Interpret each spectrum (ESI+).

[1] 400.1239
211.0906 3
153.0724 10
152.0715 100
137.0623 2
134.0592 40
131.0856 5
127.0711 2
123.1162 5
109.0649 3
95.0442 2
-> Fragment formulas: 152.0715 C8H10NO2+, 134.0592 C8H8NO+. Ion C17H22NO10+, likely [M+H]+ of C17H21NO10; structure open. Eluted at 2.9 min.
Ranked candidates for C17H21NO10 [M+H]+: CNc1ccccc1C(=O)OC1OC(COC(=O)CC(=O)O)C(O)C(O)C1O (in silico) (0.14); none of these (0.86)

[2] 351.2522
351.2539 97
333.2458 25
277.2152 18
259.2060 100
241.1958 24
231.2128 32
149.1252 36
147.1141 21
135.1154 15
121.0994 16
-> Main product ions: 277.2152 C18H29O2+, 259.2060 C18H27O+, 241.1958 C18H25+. Ion formula C21H35O4+; adduct and structure open. Eluted at 6.2 min.

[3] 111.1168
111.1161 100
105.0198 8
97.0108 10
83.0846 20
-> Ion formula C8H15+; adduct and structure open. Eluted at 1.8 min.

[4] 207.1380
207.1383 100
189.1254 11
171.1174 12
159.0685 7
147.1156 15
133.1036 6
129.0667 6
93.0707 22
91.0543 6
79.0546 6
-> Fragments: 171.1174 C13H15+, 147.1156 C11H15+, 93.0707 C7H9+. Ion formula C13H19O2+; adduct and structure open. Eluted at 7.1 min.

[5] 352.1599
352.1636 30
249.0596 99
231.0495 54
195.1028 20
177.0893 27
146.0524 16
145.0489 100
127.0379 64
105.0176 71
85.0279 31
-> Assigned ions: 249.0596 C9H13O8+, 177.0893 C11H13O2+, 145.0489 C6H9O4+, 127.0379 C6H7O3+, 105.0176 C3H5O4+, 85.0279 C4H5O2+. Ion C14H26NO9+, likely [M+NH4]+ of C14H22O9; structure open. Eluted at 2.0 min.
Ranked candidates for C14H22O9 [M+NH4]+: CC(C)=CCOC1OC(COC(=O)CC(=O)O)C(O)C(O)C1O (in silico) (0.08); C=CC(C)(C)OC1OC(COC(=O)CC(=O)O)C(O)C(O)C1O (in silico) (0.03); none of these (0.89)

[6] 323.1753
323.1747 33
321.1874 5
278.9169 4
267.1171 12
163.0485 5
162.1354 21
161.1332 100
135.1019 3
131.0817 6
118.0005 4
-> Peaks explained: 163.0485 C8H7N2O2+, 161.1332 C12H17+, 131.0817 C5H11N2O2+. Ion C20H23N2O2+, likely [M+H]+ of C20H22N2O2; structure open. Eluted at 6.7 min.
Ranked candidates for C20H22N2O2 [M+H]+: 4-[2-(4-tert-butylphenyl)ethoxy]-1H-quinazolin-2-one, CC(C)(C)c1ccc(CCOc2nc(=O)[nH]c3ccccc23)cc1 (0.10); CC(C)(C)c1ccc(CCOc2ncnc3cc(O)ccc23)cc1 (in silico) (0.05); CC(C)(C)c1ccc(CCn2c(=O)[nH]c3ccccc3c2=O)cc1 (in silico) (0.03); none of these (0.82)

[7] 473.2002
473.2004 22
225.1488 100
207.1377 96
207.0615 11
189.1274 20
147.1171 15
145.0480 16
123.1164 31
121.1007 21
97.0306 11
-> Fragments: 225.1488 C13H21O3+, 207.1377 C13H19O2+, 123.1164 C9H15+. Ion C22H33O11+, likely [M+H]+ of C22H32O11; structure open. Eluted at 2.2 min.

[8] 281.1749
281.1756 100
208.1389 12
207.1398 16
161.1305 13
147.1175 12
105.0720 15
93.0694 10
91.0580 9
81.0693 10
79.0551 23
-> Main product ions: 161.1305 C12H17+, 147.1175 C11H15+, 79.0551 C6H7+. Ion formula C16H25O4+; adduct and structure open. Eluted at 4.4 min.
Ranked candidates for C16H24O4 [M+H]+: CC1CCCC=CC2CC(O)CC2C(O)C=CC(=O)O1 (0.07); COC(=O)C1C=C(CCC=C(C)C)CCC1C(=O)OC (0.06); dimethyl 2-penta-1,3-dienyl-3-prop-1-enylhexanedioate, CC=CC=CC(C(=O)OC)C(C=CC)CCC(=O)OC (0.05); none of these (0.82)

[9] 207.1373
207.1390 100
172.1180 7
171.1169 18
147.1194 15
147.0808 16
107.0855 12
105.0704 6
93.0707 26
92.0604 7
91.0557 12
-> Fragments: 171.1169 C13H15+, 93.0707 C7H9+. Ion formula C13H19O2+; adduct and structure open. Eluted at 5.1 min.

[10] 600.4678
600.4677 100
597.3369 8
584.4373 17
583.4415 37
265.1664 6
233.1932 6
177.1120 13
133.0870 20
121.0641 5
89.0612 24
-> Assigned ions: 584.4373 C29H62NO10+, 583.4415 C30H63O10+. Ion formula C30H66NO10+; adduct and structure open. Eluted at 8.4 min.

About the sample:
Organism or sample type: Citrus sinensis
MS platform: maXis 4G
Study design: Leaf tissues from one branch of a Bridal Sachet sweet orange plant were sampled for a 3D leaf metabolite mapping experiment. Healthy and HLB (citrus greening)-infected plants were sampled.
Material: leaf
Extract: ethanol (100%)
Project: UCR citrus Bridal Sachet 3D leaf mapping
Tags: citrus, orange, HLB, greening, leaf
